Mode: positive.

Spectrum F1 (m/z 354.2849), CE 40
57.0708 <65>[C4H9+] 59.0501 <364>[C3H7O+] 87.0448 <124>[C4H7O2+] 103.0760 <1000>[C5H11O2+]
175.1334 <41>[C9H19O3+]
Annotation: Likely formula C17H36O6 ([M+NH4]+, ion C17H40NO6+). Likely class: Organooxygen compounds. RT 1.0 min.
Chance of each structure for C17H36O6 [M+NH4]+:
- CCCCOCCOCCOCOCCOCCOCCCC (38%)
- something else (62%)

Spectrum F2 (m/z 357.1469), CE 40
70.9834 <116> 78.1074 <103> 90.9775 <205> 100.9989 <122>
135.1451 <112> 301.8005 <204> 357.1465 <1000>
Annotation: No confident match or formula. RT 0.8 min.

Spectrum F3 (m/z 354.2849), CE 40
57.0708 <56>[C4H9+] 59.0500 <360>[C3H7O+] 87.0448 <114>[C4H7O2+] 103.0760 <1000>[C5H11O2+]
175.1332 <49>[C9H19O3+]
Annotation: Likely formula C17H36O6 ([M+NH4]+, ion C17H40NO6+). Likely class: Organooxygen compounds. RT 0.9 min.
Chance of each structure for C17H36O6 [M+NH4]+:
- CCCCOCCOCCOCOCCOCCOCCCC (38%)
- something else (62%)

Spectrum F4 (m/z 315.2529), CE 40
69.0708 <460>[C5H9+] 81.0710 <276>[C6H9+] 93.0710 <310>[C7H9+] 97.1021 <266>[C7H13+]
121.1017 <481>[C9H13+] 139.1121 <546>[C9H15O+] 185.1187 <247>[C10H17O3+] 203.1281 <1000>[C10H19O4+]
259.1917 <382>[C14H27O4+ (*OC(=O)CCCCCCCCC(=O)OCCCC)] 301.7902 <255>
Annotation: Level 2: Dibutyl sebacate | C18H34O4 | [M+H]+ | CCCCOC(=O)CCCCCCCCC(=O)OCCCC. (Lipids and lipid-like molecules > Fatty Acyls). RT 0.7 min.

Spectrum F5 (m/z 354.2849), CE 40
57.0708 <75>[C4H9+] 59.0501 <378>[C3H7O+] 87.0448 <126>[C4H7O2+] 103.0760 <1000>[C5H11O2+]
175.1334 <44>[C9H19O3+]
Annotation: Likely formula C17H36O6 ([M+NH4]+, ion C17H40NO6+). Likely class: Organooxygen compounds. RT 0.6 min.
Chance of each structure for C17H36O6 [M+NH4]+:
- CCCCOCCOCCOCOCCOCCOCCCC (38%)
- something else (62%)

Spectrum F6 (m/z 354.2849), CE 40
57.0708 <69>[C4H9+] 59.0501 <375>[C3H7O+] 87.0448 <139>[C4H7O2+] 103.0760 <1000>[C5H11O2+]
Annotation: Likely formula C17H36O6 ([M+NH4]+, ion C17H40NO6+). Likely class: Organooxygen compounds. RT 1.2 min.
Chance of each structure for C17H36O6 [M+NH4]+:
- CCCCOCCOCCOCOCCOCCOCCCC (38%)
- something else (62%)

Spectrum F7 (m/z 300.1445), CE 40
75.0337 <20> 85.9701 <20> 93.0580 <85>[C6H7N+•] 106.0657 <484>[C7H8N+]
282.1342 <64>[C14H20NO5+ (loss of H2O)] 300.1449 <1000>[precursor]
Annotation: Formula only (level 4): C14H21NO6, [M+H]+. RT 1.1 min.

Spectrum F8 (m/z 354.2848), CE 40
57.0707 <64>[C4H9+] 59.0500 <410>[C3H7O+] 87.0448 <141>[C4H7O2+] 103.0759 <1000>[C5H11O2+]
163.1336 <41>[C8H19O3+]
Annotation: Likely formula C17H36O6 ([M+NH4]+, ion C17H40NO6+). Likely class: Organooxygen compounds. RT 0.9 min.
Chance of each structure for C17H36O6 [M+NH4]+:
- CCCCOCCOCCOCOCCOCCOCCCC (38%)
- something else (62%)

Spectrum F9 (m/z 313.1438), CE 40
91.0550 <1000>[C7H7+] 149.0236 <317>[C8H5O3+] 276.7933 <43> 301.8031 <58>
302.2642 <44>
Annotation: Benzyl butyl phthalate, CCCCOC(=O)c1ccccc1C(=O)OCc1ccccc1 or a close isomer (C19H20O4, [M+H]+). Likely class: Benzene and substituted derivatives. RT 0.8 min.
Chance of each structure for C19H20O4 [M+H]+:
- Benzyl butyl phthalate, CCCCOC(=O)c1ccccc1C(=O)OCc1ccccc1 (95%)
- something else (5%)

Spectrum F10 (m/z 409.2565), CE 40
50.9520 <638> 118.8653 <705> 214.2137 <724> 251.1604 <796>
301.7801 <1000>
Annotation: No annotation. RT 0.8 min.

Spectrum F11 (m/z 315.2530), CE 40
69.0709 <368>[C5H9+] 79.0552 <152>[C6H7+] 81.0710 <310>[C6H9+] 93.0707 <254>[C7H9+]
95.0866 <146>[C7H11+] 97.1021 <142>[C7H13+] 121.1015 <468>[C9H13+] 139.1121 <585>[C9H15O+]
203.1280 <1000> 259.1919 <431>[C14H27O4+ (*OC(=O)CCCCCCCCC(=O)OCCCC)]
Annotation: [M+H]+, C18H34O4, CCCCOC(=O)CCCCCCCCC(=O)OCCCC, Dibutyl sebacate [level 2]. Belongs to Fatty Acyls. RT 1.0 min.

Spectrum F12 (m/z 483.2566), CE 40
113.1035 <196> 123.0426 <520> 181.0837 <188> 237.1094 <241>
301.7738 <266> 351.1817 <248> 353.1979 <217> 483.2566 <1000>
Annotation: Unassigned. RT 0.6 min.

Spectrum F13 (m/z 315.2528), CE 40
55.0552 <196>[C4H7+] 69.0708 <309>[C5H9+] 81.0707 <247>[C6H9+] 93.0707 <213>[C7H9+]
121.1016 <411>[C9H13+] 139.1123 <488>[C9H15O+] 185.1184 <177>[C10H17O3+] 203.1283 <1000>[C10H19O4+]
255.1197 <194> 259.1913 <283>[C14H27O4+ (*OC(=O)CCCCCCCCC(=O)OCCCC)]
Annotation: Dibutyl sebacate, C18H34O4, [M+H]+, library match (level 2). SMILES C(CCCCCC(=O)OCCCC)CCC(=O)OCCCC. Compound class: Lipids and lipid-like molecules > Fatty Acyls. RT 0.6 min.

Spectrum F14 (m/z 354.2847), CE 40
57.0708 <54>[C4H9+] 59.0501 <380>[C3H7O+] 87.0448 <128>[C4H7O2+] 103.0760 <1000>[C5H11O2+]
Annotation: Likely formula C17H36O6 ([M+NH4]+, ion C17H40NO6+). Likely class: Organooxygen compounds. RT 0.7 min.
Chance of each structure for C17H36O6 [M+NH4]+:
- CCCCOCCOCCOCOCCOCCOCCCC (38%)
- something else (62%)

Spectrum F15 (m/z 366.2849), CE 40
57.0344 <1000>[C3H5O+] 59.0500 <327>[C3H7O+] 99.0809 <358>[C6H11O+] 157.1236 <209>[C9H17O2+]
301.7753 <450> 301.8117 <385> 310.3013 <226> 349.2626 <220>
Annotation: Likely formula C18H36O6 ([M+NH4]+, ion C18H40NO6+). RT 0.8 min.
Chance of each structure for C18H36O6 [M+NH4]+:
- C=CCOCC(C)OCC(C)OCC(C)OCC(C)OCC(C)O (38%)
- C=CCOC(C)COC(C)COC(C)COC(C)COC(C)CO (17%)
- CC1COC(C)COC(C)COC(C)COC(C)COC(C)CO1 (16%)
- something else (29%)

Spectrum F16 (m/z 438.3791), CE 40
89.0607 <1000> 102.1287 <528> 128.9270 <266> 133.0865 <510>
149.1824 <228> 227.2024 <283>[C14H27O2+] 239.1490 <843> 301.7871 <510>
Annotation: Ion formula C23H52NO6+; adduct and structure open. Likely class: Organooxygen compounds. RT 1.1 min.

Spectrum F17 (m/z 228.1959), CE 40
55.0552 <374>[C4H7+] 67.0552 <494>[C5H7+] 81.0708 <430>[C6H9+] 83.0864 <344>[C6H11+]
95.0862 <1000>[C7H11+] 106.0657 <368>[C7H8N+] 109.1018 <624>[C8H13+] 141.0011 <342>
175.1488 <502>[C13H19+ (loss of 2 H2O + NH3)] 186.0588 <285>
Annotation: Ion formula C13H26NO2+; adduct and structure open. RT 0.6 min.

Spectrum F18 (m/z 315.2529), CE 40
67.0552 <164>[C5H7+] 69.0708 <370>[C5H9+] 81.0707 <219>[C6H9+] 93.0706 <199>[C7H9+]
121.1017 <543>[C9H13+] 139.1118 <465>[C9H15O+] 185.1181 <177>[C10H17O3+] 203.1285 <1000>[C10H19O4+]
259.1911 <460>[C14H27O4+ (*OC(=O)CCCCCCCCC(=O)OCCCC)] 301.7854 <188>
Annotation: Neutral formula C18H34O4 ([M+H]+); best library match Dibutyl sebacate, SMILES CCCCOC(=O)CCCCCCCCC(=O)OCCCC. Class: Lipids and lipid-like molecules / Fatty Acyls. RT 0.7 min.

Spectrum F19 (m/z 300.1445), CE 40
89.0601 <31>[C4H9O2+] 93.0580 <111>[C6H7N+•] 106.0657 <438>[C7H8N+] 133.0852 <21>
282.1349 <45>[C14H20NO5+ (loss of H2O)] 283.1769 <20> 300.1449 <1000>[precursor]
Annotation: Level 4: C14H21NO6 | [M+H]+. RT 1.1 min.

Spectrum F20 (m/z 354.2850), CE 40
57.0708 <54>[C4H9+] 59.0501 <358>[C3H7O+] 87.0449 <124>[C4H7O2+] 103.0760 <1000>[C5H11O2+]
Annotation: Likely formula C17H36O6 ([M+NH4]+, ion C17H40NO6+). Likely class: Organooxygen compounds. RT 1.1 min.
Chance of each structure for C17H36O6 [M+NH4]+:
- CCCCOCCOCCOCOCCOCCOCCCC (38%)
- something else (62%)

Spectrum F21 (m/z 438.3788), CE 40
89.0607 <866> 102.1283 <315> 239.1498 <1000>[C10H23O6+] 301.7996 <382>
Annotation: Ion formula C23H52NO6+; adduct and structure open. Likely class: Organooxygen compounds. RT 1.0 min.

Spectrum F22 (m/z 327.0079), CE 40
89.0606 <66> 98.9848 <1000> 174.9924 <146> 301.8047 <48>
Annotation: Ion formula C9H19Cl3O4P+; adduct and structure open. Likely class: Organic phosphoric acids and derivatives. RT 0.9 min.
Chance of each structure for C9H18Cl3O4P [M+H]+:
- Tris(1-chloro-2-propyl)phosphate, CC(CCl)OP(=O)(OC(C)CCl)OC(C)CCl (28%)
- bis(1-chloropropan-2-yl) 2-chloropropyl phosphate, CC(Cl)COP(=O)(OC(C)CCl)OC(C)CCl (5%)
- Tris(2-chloropropyl) phosphate, CC(Cl)COP(=O)(OCC(C)Cl)OCC(C)Cl (4%)
- something else (63%)

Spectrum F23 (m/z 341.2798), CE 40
55.0552 <171>[C4H7+] 69.0707 <113>[C5H9+] 83.0864 <245>[C6H11+] 97.1021 <74>[C7H13+]
100.1128 <388>[C6H14N+] 154.1233 <68>[C9H16NO+] 198.1855 <946>[C12H24NO+] 216.1961 <1000>[C12H26NO2+]
323.2694 <200> 341.2800 <271>[precursor]
Annotation: Ion formula C19H37N2O3+; adduct and structure open. Likely class: Fatty Acyls. RT 0.7 min.

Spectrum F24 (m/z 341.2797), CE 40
55.0553 <129> 83.0865 <145>[C6H11+] 97.1023 <130>[C7H13+] 100.1131 <470>[C6H14N+]
154.1231 <260> 171.1498 <158> 198.1855 <1000>[C12H24NO+] 216.1966 <940>[C12H26NO2+]
323.2711 <192>[C19H35N2O2+ (loss of H2O)] 341.2796 <391>[precursor]
Annotation: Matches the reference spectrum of CUDA (internal standard). Formula C19H36N2O3, ion [M+H]+, structure O=C(O)CCCCCCCCCCCN=C(O)NC1CCCCC1. Chain isomers are possible. Belongs to Lipids and lipid-like molecules / Fatty Acyls. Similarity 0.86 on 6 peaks. RT 0.9 min.

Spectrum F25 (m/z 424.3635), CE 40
88.1128 <1000> 89.0606 <530> 133.0863 <312> 239.1500 <307>[C10H23O6+]
301.8025 <502> 366.0354 <209>
Annotation: Ion formula C22H50NO6+; adduct and structure open. Likely class: Organooxygen compounds. RT 1.1 min.

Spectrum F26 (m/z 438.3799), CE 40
75.0069 <270> 89.0607 <1000> 102.1282 <355> 133.0864 <372>
213.8802 <314> 239.1498 <986>[C10H23O6+] 301.7879 <608>
Annotation: Ion formula C23H52NO6+; adduct and structure open. Likely class: Organooxygen compounds. RT 0.8 min.

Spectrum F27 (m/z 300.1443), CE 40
89.0600 <30>[C4H9O2+] 93.0580 <68>[C6H7N+•] 106.0657 <399>[C7H8N+] 261.1514 <17>
268.1369 <20> 282.1344 <35>[C14H20NO5+ (loss of H2O)] 283.1756 <21> 300.1451 <1000>[precursor]
Annotation: Formula only (level 4): C14H21NO6, [M+H]+. RT 0.9 min.

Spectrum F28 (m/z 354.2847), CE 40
57.0708 <56>[C4H9+] 59.0501 <361>[C3H7O+] 87.0449 <112>[C4H7O2+] 103.0760 <1000>[C5H11O2+]
Annotation: Likely formula C17H36O6 ([M+NH4]+, ion C17H40NO6+). Likely class: Organooxygen compounds. RT 0.8 min.
Chance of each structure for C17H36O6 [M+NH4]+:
- CCCCOCCOCCOCOCCOCCOCCCC (38%)
- something else (62%)

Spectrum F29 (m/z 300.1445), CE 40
89.0601 <21>[C4H9O2+] 91.0633 <16> 93.0579 <76>[C6H7N+•] 106.0657 <372>[C7H8N+]
276.0437 <19> 277.8539 <17> 282.1342 <28>[C14H20NO5+ (loss of H2O)] 283.1769 <23>
300.1448 <1000>[precursor]
Annotation: Level 4: C14H21NO6 | [M+H]+. RT 0.7 min.

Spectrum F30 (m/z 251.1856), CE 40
57.0347 <69>[C3H5O+] 59.0501 <1000>[C3H7O+] 69.9167 <58> 94.8687 <58>
98.9850 <498> 117.0917 <171>[C6H13O2+] 197.0493 <58>
Annotation: Likely formula C12H26O5 ([M+H]+, ion C12H27O5+). Likely class: Organooxygen compounds. RT 0.8 min.
Chance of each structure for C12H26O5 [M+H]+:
- Tetrapropylene glycol, CC(O)COC(C)COC(C)COC(C)CO (46%)
- 3-[3-[3-(3-hydroxypropoxy)propoxy]propoxy]propan-1-ol, OCCCOCCCOCCCOCCCO (10%)
- CC(O)COCC(C)OC(C)COCC(C)O (6%)
- CC(O)COC(C)COCC(C)OCC(C)O (6%)
- 1-[2-[2-(2-hydroxypropoxy)propoxy]propoxy]propan-2-ol, CC(O)COCC(C)OCC(C)OCC(C)O (6%)
- something else (26%)

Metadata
Instrument: Thermo Q Exactive HF hybrid Orbitrap
Run type: blank
Project: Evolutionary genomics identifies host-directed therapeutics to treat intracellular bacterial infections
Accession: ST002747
